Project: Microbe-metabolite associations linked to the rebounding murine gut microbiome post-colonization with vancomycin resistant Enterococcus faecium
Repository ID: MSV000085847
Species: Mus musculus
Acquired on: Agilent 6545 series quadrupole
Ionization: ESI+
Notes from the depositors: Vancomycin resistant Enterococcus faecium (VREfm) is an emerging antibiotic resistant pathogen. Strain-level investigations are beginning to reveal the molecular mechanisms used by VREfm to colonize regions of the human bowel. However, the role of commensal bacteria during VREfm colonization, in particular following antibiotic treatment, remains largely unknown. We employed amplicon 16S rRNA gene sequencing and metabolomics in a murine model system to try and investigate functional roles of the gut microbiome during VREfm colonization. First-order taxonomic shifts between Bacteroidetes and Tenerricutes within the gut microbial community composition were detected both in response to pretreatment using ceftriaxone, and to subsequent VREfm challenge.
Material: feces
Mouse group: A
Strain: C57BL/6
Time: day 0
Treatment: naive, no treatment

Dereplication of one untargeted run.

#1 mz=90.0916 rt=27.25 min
**>70%** 42.0345 [C2H4N+ loss of C2H8O]
**30-70%** 44.0479 58.0644 [C3H8N+ loss of CH4O]
**10-30%** 43.0413 45.0344
**<10%** 46.0672 53.0375
Result: Ion C4H12NO+, likely [M+H]+ of C4H11NO; structure open. Likely class: Organonitrogen compounds. Confidence 0.93.
Chance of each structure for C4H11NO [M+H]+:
Dimethylethanolamine, CN(C)CCO: 0.34
none of these: 0.66

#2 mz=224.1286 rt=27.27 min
**>70%** 93.0696 [C7H9+ loss of C5H9NO3]
**30-70%** 79.0537 [C6H7+ loss of C6H11NO3] 121.0644 [C8H9O+ loss of C4H9NO2] 165.0549 [C9H9O3+ loss of C3H9N]
**10-30%** 58.0653 [C3H8N+ loss of C9H10O3] 60.0806 [C3H10N+ loss of C9H8O3] 224.1284 [C12H18NO3+ precursor]
**<10%** 77.0372 91.0546 [C7H7+ loss of C5H11NO3] 118.9750 119.0486 [C8H7O+ loss of C4H11NO2] 182.9736
Result: The ion is C12H18NO3+. Confidence 1.00.
Chance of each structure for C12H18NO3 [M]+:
tyrosine betaine, C[N+](C)(C)C(Cc1ccc(O)cc1)C(=O)O: 0.10
C[N+](C)(C)CC(OC(=O)O)c1ccccc1 (in silico): 0.05
none of these: 0.85

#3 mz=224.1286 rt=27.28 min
**>70%** 77.0383 [C6H5+ loss of C6H13NO3]
**30-70%** 91.0545 [C7H7+ loss of C5H11NO3]
**10-30%** 58.0645 [C3H8N+ loss of C9H10O3] 79.0541 [C6H7+ loss of C6H11NO3] 93.0693 [C7H9+ loss of C5H9NO3] 103.0534 [C8H7+ loss of C4H11NO3]
**<10%** 43.0406 51.0224 65.0379 [C5H5+ loss of C7H13NO3] 74.0593 92.0632
Result: The ion is C12H18NO3+. Confidence 1.00.

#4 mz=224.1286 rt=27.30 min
**>70%** 93.0698 [C7H9+ loss of C5H9NO3]
**30-70%** 79.0540 [C6H7+ loss of C6H11NO3] 121.0646 [C8H9O+ loss of C4H9NO2]
**10-30%** 58.0644 [C3H8N+ loss of C9H10O3] 77.0380 [C6H5+ loss of C6H13NO3] 119.0496 [C8H7O+ loss of C4H11NO2] 165.0545 [C9H9O3+ loss of C3H9N] 224.1279 [C12H18NO3+ precursor]
**<10%** 60.0804 [C3H10N+ loss of C9H8O3] 91.0526 94.0721 98.0589 [C5H8NO+ loss of C7H10O2] 121.9636 125.1049 136.0387 [C7H6NO2+ loss of C5H12O] 158.0818
Result: The ion is C12H18NO3+. Confidence 1.00.
Chance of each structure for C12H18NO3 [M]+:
tyrosine betaine, C[N+](C)(C)C(Cc1ccc(O)cc1)C(=O)O: 0.10
C[N+](C)(C)CC(OC(=O)O)c1ccccc1 (in silico): 0.05
none of these: 0.85

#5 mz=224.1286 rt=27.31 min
**>70%** 77.0388 [C6H5+ loss of C6H13NO3]
**30-70%** 91.0546 [C7H7+ loss of C5H11NO3]
**10-30%** 79.0541 [C6H7+ loss of C6H11NO3] 93.0694 [C7H9+ loss of C5H9NO3]
**<10%** 43.0177 44.0490 45.0323 51.0228 [C4H3+ loss of C8H15NO3] 56.0486 58.0650 [C3H8N+ loss of C9H10O3] 60.0789 65.0375 [C5H5+ loss of C7H13NO3] 92.0628 103.0549 [C8H7+ loss of C4H11NO3] 164.1167
Result: The ion is C12H18NO3+. Confidence 1.00.

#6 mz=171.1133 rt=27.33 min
**>70%** 125.1071 [C7H13N2+ loss of CH2O2]
**10-30%** 108.0809 [C7H10N+ loss of CH5NO2] 154.0869 171.1130 [C8H15N2O2+ precursor]
**<10%** 57.0573 58.0650 81.0689 84.0811 [C5H10N+ loss of C3H5NO2] 110.0879
Result: Ion C8H15N2O2+, likely [M+H]+ of C8H14N2O2; structure open. Likely class: Carboxylic acids and derivatives. Confidence 0.90.

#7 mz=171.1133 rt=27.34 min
**>70%** 57.0573
**30-70%** 42.0336 [C2H4N+ loss of C6H11NO2] 68.0488 [C4H6N+ loss of C4H9NO2] 125.1078 [C7H13N2+ loss of CH2O2]
**10-30%** 41.0374 56.0492 [C3H6N+ loss of C5H9NO2] 58.0650 [C3H8N+ loss of C5H7NO2] 79.0546 [C6H7+ loss of C2H8N2O2] 80.0504 84.0808 [C5H10N+ loss of C3H5NO2] 93.0572 [C6H7N+•] 108.0801 [C7H10N+ loss of CH5NO2] 109.0755 [C6H9N2+ loss of C2H6O2] 110.0843 111.0914 [C6H11N2+ loss of C2H4O2]
**<10%** 67.0532 [C5H7+ loss of C3H8N2O2] 70.0649 [C4H8N+ loss of C4H7NO2] 71.0740 77.0393 [C6H5+ loss of C2H10N2O2] 81.0558 81.0687 [C6H9+ loss of C2H6N2O2] 83.0586 85.0749 [C4H9N2+ loss of C4H6O2] 96.0682 96.0800 [C6H10N+ loss of C2H5NO2] 98.0958 [C6H12N+ loss of C2H3NO2] 110.0967 [C7H12N+ loss of CH3NO2] 141.0676
Result: The ion is C8H15N2O2+. Confidence 0.99.

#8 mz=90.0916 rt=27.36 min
**>70%** 45.0329 [C2H5O+ loss of C2H7N] 55.0543 [C4H7+ loss of H2O + NH3] 72.0813 [C4H10N+ loss of H2O]
**30-70%** 44.0489 [C2H6N+ loss of C2H6O]
**10-30%** 46.0641 [C2H8N+ loss of C2H4O] 56.0475 70.0644 73.0624 90.0915 [C4H12NO+ precursor]
**<10%** 41.0380 [C3H5+ loss of CH7NO] 43.0521 58.0404
Result: The ion is C4H12NO+. Possibly formed in the source. Confidence 1.00.

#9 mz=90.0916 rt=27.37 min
**>70%** 42.0341 [C2H4N+ loss of C2H8O]
**30-70%** 45.0332 [C2H5O+ loss of C2H7N]
**10-30%** 43.0177 [C2H3O+ loss of C2H9N] 43.0408 46.0663 53.0350 57.0314
Result: The ion is C4H12NO+. Possibly formed in the source. Confidence 1.00.

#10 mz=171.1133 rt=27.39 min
**>70%** 125.1071 [C7H13N2+ loss of CH2O2]
**30-70%** 171.1133 [C8H15N2O2+ precursor]
**10-30%** 108.0807 [C7H10N+ loss of CH5NO2] 154.0861 [C8H12NO2+ loss of NH3]
**<10%** 57.0572 84.0794 97.0755
Result: Ion C8H15N2O2+, likely [M+H]+ of C8H14N2O2; structure open. Likely class: Carboxylic acids and derivatives. Confidence 0.90.

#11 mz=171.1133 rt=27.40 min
**>70%** 57.0574
**10-30%** 42.0333 [C2H4N+ loss of C6H11NO2] 58.0652 [C3H8N+ loss of C5H7NO2] 80.0494 [C5H6N+ loss of C3H9NO2] 93.0562 [C6H7N+•] 108.0807 [C7H10N+ loss of CH5NO2]
**<10%** 41.0384 [C3H5+ loss of C5H10N2O2] 42.0453 44.0491 55.0535 [C4H7+ loss of C4H8N2O2] 56.0493 [C3H6N+ loss of C5H9NO2] 65.0373 67.0543 68.0476 69.0571 70.0641 [C4H8N+ loss of C4H7NO2] 81.0693 [C6H9+ loss of C2H6N2O2] 82.0658 [C5H8N+ loss of C3H7NO2] 83.0591 84.0798 [C5H10N+ loss of C3H5NO2] 94.0636 95.0594 97.0748 [C5H9N2+ loss of C3H6O2] 98.0965 109.0755 109.0864 111.0914 [C6H11N2+ loss of C2H4O2] 125.1064 [C7H13N2+ loss of CH2O2]
Result: Ion C8H15N2O2+, likely [M+H]+ of C8H14N2O2; structure open. Confidence 0.96.

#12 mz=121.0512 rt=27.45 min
**>70%** 121.0509 [C5H5N4+ precursor]
**30-70%** 94.0399 [C4H4N3+ loss of HCN]
**10-30%** 67.0288 [C3H3N2+ loss of C2H2N2]
**<10%** 43.0285 52.0179 [C3H2N+ loss of C2H3N3]
Result: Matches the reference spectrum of Purine. Formula C5H4N4, ion [M+H]+, structure c1ncc2nc[nH]c2n1. Compound class: Organoheterocyclic compounds / Imidazopyrimidines.

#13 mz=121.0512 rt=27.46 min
**>70%** 67.0290 [C3H3N2+ loss of C2H2N2]
**30-70%** 40.0178 [C2H2N+ loss of C3H3N3]
**10-30%** 52.0178 [C3H2N+ loss of C2H3N3] 94.0396 [C4H4N3+ loss of HCN]
**<10%** 43.0288 77.0133 121.0506 [C5H5N4+ precursor]
Result: [M+H]+, C5H4N4, c1ncc2nc[nH]c2n1, Purine [level 2]

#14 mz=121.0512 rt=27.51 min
**>70%** 67.0288 [C3H3N2+ loss of C2H2N2]
**30-70%** 40.0177 [C2H2N+ loss of C3H3N3] 94.0399 [C4H4N3+ loss of HCN]
**10-30%** 52.0178 [C3H2N+ loss of C2H3N3]
**<10%** 43.0287 77.0132 121.0508 [C5H5N4+ precursor]
Result: C5H4N4, seen as [M+H]+. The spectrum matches Purine, c1ncc2nc[nH]c2n1 (MSI level 2). Compound class: Organoheterocyclic compounds / Imidazopyrimidines.

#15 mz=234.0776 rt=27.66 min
**>70%** 144.9927 [C3H6NaO3S+ loss of C4H11NO] 234.0771 [C7H17NNaO4S+ precursor]
**10-30%** 112.0733 [C4H11NNaO+ loss of C3H6O3S]
**<10%** 129.0894 197.9414 215.9579
Result: Ion C7H17NNaO4S+, likely [M+Na]+ of C7H17NO4S; structure open. Likely class: Organic sulfonic acids and derivatives. Confidence 0.98.
Chance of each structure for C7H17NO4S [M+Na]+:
C[N+](C)(CCO)CCCS(=O)(=O)[O-]: 0.33
none of these: 0.67

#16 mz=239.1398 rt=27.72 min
**>70%** 193.1330 [C11H17N2O+ loss of CH2O2] 239.1393 [C12H19N2O3+ precursor]
**10-30%** 212.1260 221.1264
**<10%** 56.0493 [C3H6N+ loss of C9H13NO3] 133.0863 149.0915 [C5H13N2O3+ loss of C7H6] 164.1031 166.1215 [C10H16NO+ loss of C2H3NO2] 170.0809 176.1089 178.1237
Result: The ion is C12H19N2O3+. Likely class: Carboxylic acids and derivatives. Confidence 0.98.
Chance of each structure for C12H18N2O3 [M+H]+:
O=C(O)C1C2CNCC(C2)C2CCCC(=O)N21: 0.04
2-amino-6-(2-formyl-5-methylpyrrol-1-yl)hexanoic acid, Cc1ccc(C=O)n1CCCCC(N)C(=O)O (in silico): 0.04
O=C(O)C1CC2(CN1)CC1(CCCC1)NC2=O: 0.03
none of these: 0.89

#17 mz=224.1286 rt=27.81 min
**>70%** 93.0697 [C7H9+ loss of C5H9NO3]
**30-70%** 121.0647 [C8H9O+ loss of C4H9NO2] 165.0541 [C9H9O3+ loss of C3H9N]
**10-30%** 58.0658 [C3H8N+ loss of C9H10O3] 79.0536 [C6H7+ loss of C6H11NO3] 91.0552 119.0472 224.1290 [C12H18NO3+ precursor]
**<10%** 60.0801 77.0383 [C6H5+ loss of C6H13NO3] 86.0593 103.0530 [C8H7+ loss of C4H11NO3] 158.0814
Result: The ion is C12H18NO3+. Confidence 1.00.
Chance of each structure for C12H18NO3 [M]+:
tyrosine betaine, C[N+](C)(C)C(Cc1ccc(O)cc1)C(=O)O: 0.10
C[N+](C)(C)CC(OC(=O)O)c1ccccc1 (in silico): 0.05
none of these: 0.85

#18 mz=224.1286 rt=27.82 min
**>70%** 77.0387 [C6H5+ loss of C6H13NO3]
**30-70%** 91.0536 [C7H7+ loss of C5H11NO3]
**10-30%** 79.0536 [C6H7+ loss of C6H11NO3] 93.0695 [C7H9+ loss of C5H9NO3] 103.0540 [C8H7+ loss of C4H11NO3] 119.0493 [C8H7O+ loss of C4H11NO2]
**<10%** 43.0167 51.0233 [C4H3+ loss of C8H15NO3] 58.0649 [C3H8N+ loss of C9H10O3] 65.0375 [C5H5+ loss of C7H13NO3] 78.0456 93.0551 94.0667 102.0452 120.0554
Result: The ion is C12H18NO3+. Confidence 1.00.

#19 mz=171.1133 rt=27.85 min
**>70%** 125.1074 [C7H13N2+ loss of CH2O2]
**10-30%** 108.0802 [C7H10N+ loss of CH5NO2] 154.0851 [C8H12NO2+ loss of NH3] 171.1124 [C8H15N2O2+ precursor]
**<10%** 57.0564 84.0812 [C5H10N+ loss of C3H5NO2] 97.0756
Result: Ion C8H15N2O2+, likely [M+H]+ of C8H14N2O2; structure open. Likely class: Carboxylic acids and derivatives. Confidence 0.90.

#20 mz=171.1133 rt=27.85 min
**>70%** 57.0571
**30-70%** 41.0381 [C3H5+ loss of C5H10N2O2] 42.0337 [C2H4N+ loss of C6H11NO2] 108.0806 [C7H10N+ loss of CH5NO2]
**10-30%** 58.0645 [C3H8N+ loss of C5H7NO2] 68.0496 [C4H6N+ loss of C4H9NO2] 70.0646 [C4H8N+ loss of C4H7NO2] 84.0799 [C5H10N+ loss of C3H5NO2] 125.1065 [C7H13N2+ loss of CH2O2]
**<10%** 43.0408 44.0488 53.0373 56.0493 [C3H6N+ loss of C5H9NO2] 67.0419 67.0551 77.0389 [C6H5+ loss of C2H10N2O2] 80.0490 [C5H6N+ loss of C3H9NO2] 83.0588 93.0574 94.0655 [C6H8N+ loss of C2H7NO2] 95.0606 [C5H7N2+ loss of C3H8O2] 97.0509 97.0648 97.0760 [C5H9N2+ loss of C3H6O2] 98.0955 [C6H12N+ loss of C2H3NO2] 109.0764 [C6H9N2+ loss of C2H6O2] 110.0832 111.0932
Result: Ion C8H15N2O2+, likely [M+H]+ of C8H14N2O2; structure open. Confidence 0.96.
